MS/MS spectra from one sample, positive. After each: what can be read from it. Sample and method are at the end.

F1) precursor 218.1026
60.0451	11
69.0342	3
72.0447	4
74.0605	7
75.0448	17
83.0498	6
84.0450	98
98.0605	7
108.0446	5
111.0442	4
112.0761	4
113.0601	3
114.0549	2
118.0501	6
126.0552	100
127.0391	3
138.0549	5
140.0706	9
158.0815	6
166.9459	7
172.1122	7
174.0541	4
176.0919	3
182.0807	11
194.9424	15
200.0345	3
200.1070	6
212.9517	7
Main product ions: 126.0552 C6H8NO2+, 84.0450 C4H6NO+, 75.0448 C3H7O2+, 60.0451 C2H6NO+. Ion formula C9H16NO5+; adduct and structure open. (p = 0.99). tR 85 s.
Candidates for C9H17NO6 [M+H-H2O]+, with the chance of each: COCC1OC(O)C(NC(C)=O)C(O)C1O, p=0.16 | COC1C(CO)OC(O)C(NC(C)=O)C1O, p=0.05 | COC1C(O)C(CO)OC(O)C1NC(C)=O, p=0.03 | none of these, p=0.76

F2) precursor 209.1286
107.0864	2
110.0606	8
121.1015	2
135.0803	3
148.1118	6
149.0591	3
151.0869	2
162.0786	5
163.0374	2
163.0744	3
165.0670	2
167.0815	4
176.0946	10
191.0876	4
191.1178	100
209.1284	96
Assigned ions: 191.1178 C11H15N2O+, 148.1118 C10H14N+, 110.0606 C6H8NO+. Ion formula C11H17N2O2+; adduct and structure open. (p = 0.99). tR 92 s.

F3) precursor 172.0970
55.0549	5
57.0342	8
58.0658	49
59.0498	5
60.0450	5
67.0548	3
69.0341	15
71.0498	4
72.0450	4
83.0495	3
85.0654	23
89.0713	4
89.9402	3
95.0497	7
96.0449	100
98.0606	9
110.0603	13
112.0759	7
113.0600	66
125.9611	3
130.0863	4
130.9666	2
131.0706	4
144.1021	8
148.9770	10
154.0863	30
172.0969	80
Peaks explained: 154.0863 C8H12NO2+, 113.0600 C6H9O2+, 96.0449 C5H6NO+, 58.0658 C3H8N+. Ion formula C8H14NO3+; adduct and structure open. (p = 0.99). tR 65 s.

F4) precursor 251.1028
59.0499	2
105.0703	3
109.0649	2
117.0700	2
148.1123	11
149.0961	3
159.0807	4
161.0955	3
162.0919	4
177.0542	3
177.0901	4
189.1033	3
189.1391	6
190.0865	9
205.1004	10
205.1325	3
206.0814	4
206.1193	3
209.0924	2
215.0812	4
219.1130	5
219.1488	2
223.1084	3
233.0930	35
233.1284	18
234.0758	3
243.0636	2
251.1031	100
Fragments: 233.0930 C12H13N2O3+, 190.0865 C11H12NO2+, 159.0807 C11H11O+, 148.1123 C10H14N+. Ion formula C12H15N2O4+; adduct and structure open. (p = 0.98). tR 90 s.

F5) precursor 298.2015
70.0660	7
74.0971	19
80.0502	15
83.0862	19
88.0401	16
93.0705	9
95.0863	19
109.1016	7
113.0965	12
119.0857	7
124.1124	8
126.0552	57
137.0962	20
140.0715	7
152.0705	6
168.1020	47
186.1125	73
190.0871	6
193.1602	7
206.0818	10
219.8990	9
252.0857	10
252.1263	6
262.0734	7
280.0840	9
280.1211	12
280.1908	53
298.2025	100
Assigned ions: 280.1908 C16H26NO3+, 186.1125 C9H16NO3+, 126.0552 C6H8NO2+. Ion formula C16H28NO4+; adduct and structure open. (p = 1.00). tR 86 s.

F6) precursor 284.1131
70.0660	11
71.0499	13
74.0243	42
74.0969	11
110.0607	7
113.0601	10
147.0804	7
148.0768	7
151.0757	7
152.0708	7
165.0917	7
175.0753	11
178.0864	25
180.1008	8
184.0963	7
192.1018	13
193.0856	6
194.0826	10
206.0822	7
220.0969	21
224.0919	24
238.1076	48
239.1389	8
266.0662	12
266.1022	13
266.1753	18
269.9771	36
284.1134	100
Ion C13H18NO6+, likely [M+H]+ of C13H17NO6; structure open. Class: Carboxylic acids and derivatives. (p = 0.93). tR 78 s.
Candidates for C13H17NO6 [M+H]+, with the chance of each: CC1(C)CC(=O)C(C=NC(CC(=O)O)C(=O)O)C(=O)C1, p=0.10 | CC(=CC=CC(=O)O)C1CNC(C(=O)O)C1CC(=O)O (in silico), p=0.09 | none of these, p=0.81

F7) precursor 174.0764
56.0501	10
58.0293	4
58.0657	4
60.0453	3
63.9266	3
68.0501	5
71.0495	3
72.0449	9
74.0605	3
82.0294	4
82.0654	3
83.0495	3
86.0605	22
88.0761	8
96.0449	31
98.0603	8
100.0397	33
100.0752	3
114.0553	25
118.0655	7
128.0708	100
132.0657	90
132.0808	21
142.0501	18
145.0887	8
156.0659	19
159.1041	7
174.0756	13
Fragment formulas: 132.0657 C5H10NO3+, 128.0708 C6H10NO2+, 100.0397 C4H6NO2+, 96.0449 C5H6NO+. Ion C7H12NO4+, likely [M+H]+ of C7H11NO4; structure open. (p = 0.98). tR 76 s.

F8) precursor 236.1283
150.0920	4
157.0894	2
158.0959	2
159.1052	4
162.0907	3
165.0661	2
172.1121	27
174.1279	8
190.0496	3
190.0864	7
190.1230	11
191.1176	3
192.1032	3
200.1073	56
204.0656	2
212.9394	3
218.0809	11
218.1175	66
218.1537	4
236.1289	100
Assigned ions: 218.1175 C13H16NO2+, 200.1073 C13H14NO+, 190.1230 C12H16NO+, 190.0864 C11H12NO2+, 174.1279 C12H16N+, 172.1121 C12H14N+. Ion C13H18NO3+, likely [M+H]+ of C13H17NO3; structure open. (p = 0.92). tR 84 s.
Candidates for C13H17NO3 [M+H]+, with the chance of each: Virosine B, O=C1C=C2CC3C(O)CC2(O1)C1CCCCN31, p=0.08 | O=C1C=C2CC(O)C3CC2(O1)C1CCCCN31, p=0.04 | none of these, p=0.88

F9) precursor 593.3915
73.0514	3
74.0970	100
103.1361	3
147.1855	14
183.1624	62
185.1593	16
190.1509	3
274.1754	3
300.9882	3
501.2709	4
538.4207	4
Not annotated. tR 26 s.

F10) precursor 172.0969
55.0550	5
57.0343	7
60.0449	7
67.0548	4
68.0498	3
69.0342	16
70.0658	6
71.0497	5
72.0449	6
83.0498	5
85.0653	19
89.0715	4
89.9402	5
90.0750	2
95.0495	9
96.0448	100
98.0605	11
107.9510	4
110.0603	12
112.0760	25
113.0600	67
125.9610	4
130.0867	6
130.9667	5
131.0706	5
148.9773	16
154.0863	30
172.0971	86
Fragment formulas: 154.0863 C8H12NO2+, 113.0600 C6H9O2+, 96.0448 C5H6NO+. Ion formula C8H14NO3+; adduct and structure open. (p = 0.99). tR 97 s.

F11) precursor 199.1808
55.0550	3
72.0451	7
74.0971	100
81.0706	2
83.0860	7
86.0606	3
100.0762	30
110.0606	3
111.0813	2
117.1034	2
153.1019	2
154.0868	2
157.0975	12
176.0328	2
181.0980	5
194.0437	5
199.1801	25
Fragments: 100.0762 C5H10NO+, 83.0860 C6H11+, 74.0971 C4H12N+, 72.0451 C3H6NO+. Ion C11H23N2O+, likely [M+H]+ of C11H22N2O; structure open. Class: Organic carbonic acids and derivatives. (p = 0.93). tR 63 s.
Candidates for C11H22N2O [M+H]+, with the chance of each: 3-cyclohexyl-1,1-diethylurea, CCN(CC)C(=O)NC1CCCCC1, p=0.20 | none of these, p=0.80

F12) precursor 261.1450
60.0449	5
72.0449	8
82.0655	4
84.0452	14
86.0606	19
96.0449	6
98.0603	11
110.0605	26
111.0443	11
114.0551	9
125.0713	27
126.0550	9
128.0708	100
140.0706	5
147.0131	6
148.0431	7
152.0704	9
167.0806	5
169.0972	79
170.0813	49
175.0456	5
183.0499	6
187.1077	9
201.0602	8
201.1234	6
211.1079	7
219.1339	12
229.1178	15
Fragment formulas: 169.0972 C8H13N2O2+, 128.0708 C6H10NO2+. Ion C11H21N2O5+, likely [M+H]+ of C11H20N2O5; structure open. (p = 0.96). tR 63 s.

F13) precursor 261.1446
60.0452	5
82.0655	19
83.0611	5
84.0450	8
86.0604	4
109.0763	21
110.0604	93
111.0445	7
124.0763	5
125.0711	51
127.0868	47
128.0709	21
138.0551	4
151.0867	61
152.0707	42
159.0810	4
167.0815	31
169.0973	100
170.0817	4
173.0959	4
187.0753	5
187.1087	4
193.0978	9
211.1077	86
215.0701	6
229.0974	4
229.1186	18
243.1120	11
Peaks explained: 211.1077 C10H15N2O3+, 169.0973 C8H13N2O2+, 151.0867 C8H11N2O+, 110.0604 C6H8NO+. Ion C11H21N2O5+, likely [M+H]+ of C11H20N2O5; structure open. Class: Organooxygen compounds. (p = 0.99). tR 93 s.

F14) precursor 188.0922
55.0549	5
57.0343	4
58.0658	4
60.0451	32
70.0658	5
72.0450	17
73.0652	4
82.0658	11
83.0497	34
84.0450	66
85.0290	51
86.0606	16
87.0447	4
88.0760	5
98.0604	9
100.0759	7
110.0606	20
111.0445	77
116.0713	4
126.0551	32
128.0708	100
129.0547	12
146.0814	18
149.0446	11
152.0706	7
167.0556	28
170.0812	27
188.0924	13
Fragments: 128.0708 C6H10NO2+, 111.0445 C6H7O2+. Ion formula C8H14NO4+; adduct and structure open. Class: Organooxygen compounds. Possibly formed in the source. (p = 1.00). tR 54 s.

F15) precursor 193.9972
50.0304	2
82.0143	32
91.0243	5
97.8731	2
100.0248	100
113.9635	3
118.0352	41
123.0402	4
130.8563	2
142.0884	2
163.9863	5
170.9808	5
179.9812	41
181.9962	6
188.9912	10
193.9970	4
No confident match or formula. tR 46 s.

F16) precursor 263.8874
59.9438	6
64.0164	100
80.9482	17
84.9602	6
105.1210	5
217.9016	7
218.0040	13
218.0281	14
Unknown. tR 41 s.

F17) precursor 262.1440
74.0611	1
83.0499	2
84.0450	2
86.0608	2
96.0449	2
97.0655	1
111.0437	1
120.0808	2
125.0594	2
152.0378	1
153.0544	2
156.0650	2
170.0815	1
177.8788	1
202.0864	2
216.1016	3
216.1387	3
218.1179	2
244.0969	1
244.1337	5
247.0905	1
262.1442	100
Fragments: 244.1337 C15H18NO2+, 216.1387 C14H18NO+. Ion formula C15H20NO3+; adduct and structure open. (p = 0.97). tR 90 s.

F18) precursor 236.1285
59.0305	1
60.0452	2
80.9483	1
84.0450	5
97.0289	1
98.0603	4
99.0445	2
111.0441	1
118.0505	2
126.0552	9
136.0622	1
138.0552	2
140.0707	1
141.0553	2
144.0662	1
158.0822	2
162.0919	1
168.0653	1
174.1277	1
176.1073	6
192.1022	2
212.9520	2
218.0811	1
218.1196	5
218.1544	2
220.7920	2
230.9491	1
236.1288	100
Ion formula C13H18NO3+; adduct and structure open. (p = 0.99). tR 51 s.

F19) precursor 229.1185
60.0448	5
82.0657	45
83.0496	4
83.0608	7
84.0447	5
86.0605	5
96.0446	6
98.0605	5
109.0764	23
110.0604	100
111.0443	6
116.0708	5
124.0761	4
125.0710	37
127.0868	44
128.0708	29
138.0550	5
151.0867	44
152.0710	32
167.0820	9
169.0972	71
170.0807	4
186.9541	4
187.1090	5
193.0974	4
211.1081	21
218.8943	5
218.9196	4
Peaks explained: 169.0972 C8H13N2O2+, 110.0604 C6H8NO+. Ion formula C10H17N2O4+; adduct and structure open. (p = 1.00). tR 94 s.

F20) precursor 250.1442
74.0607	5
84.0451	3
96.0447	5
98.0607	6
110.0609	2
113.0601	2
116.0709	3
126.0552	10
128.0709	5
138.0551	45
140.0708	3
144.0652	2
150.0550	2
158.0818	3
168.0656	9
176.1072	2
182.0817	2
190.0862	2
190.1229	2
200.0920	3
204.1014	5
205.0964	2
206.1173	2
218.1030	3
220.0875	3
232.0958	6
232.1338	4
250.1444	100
Assigned ions: 168.0656 C8H10NO3+, 138.0551 C7H8NO2+, 126.0552 C6H8NO2+. Ion formula C14H20NO3+; adduct and structure open. (p = 0.99). tR 59 s.

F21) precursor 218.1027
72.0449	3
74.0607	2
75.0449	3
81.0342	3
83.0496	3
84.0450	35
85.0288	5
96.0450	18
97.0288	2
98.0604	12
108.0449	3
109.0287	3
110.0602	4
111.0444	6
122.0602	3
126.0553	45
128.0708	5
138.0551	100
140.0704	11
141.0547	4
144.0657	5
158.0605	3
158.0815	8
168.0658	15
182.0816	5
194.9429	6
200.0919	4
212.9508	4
Peaks explained: 168.0658 C8H10NO3+, 138.0551 C7H8NO2+, 126.0553 C6H8NO2+, 98.0604 C5H8NO+, 96.0450 C5H6NO+, 84.0450 C4H6NO+. Ion formula C9H16NO5+; adduct and structure open. (p = 1.00). tR 59 s.

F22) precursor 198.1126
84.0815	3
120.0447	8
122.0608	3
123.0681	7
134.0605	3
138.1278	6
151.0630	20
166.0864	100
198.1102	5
Assigned ions: 166.0864 C9H12NO2+, 120.0447 C7H6NO+. Ion C10H16NO3+, likely [M+H]+ of C10H15NO3; structure open. (p = 0.97). tR 79 s.

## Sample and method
Source given for the study: environmental samples
Mass spectrometer: Q Exactive HF
Preparation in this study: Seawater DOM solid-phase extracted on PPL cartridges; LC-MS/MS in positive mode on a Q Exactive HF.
Extract: PPL solid-phase extraction
Method: LC-MS/MS positive mode, Q Exactive HF
Material: seawater dissolved organic matter
Setting: ocean cast 43
Data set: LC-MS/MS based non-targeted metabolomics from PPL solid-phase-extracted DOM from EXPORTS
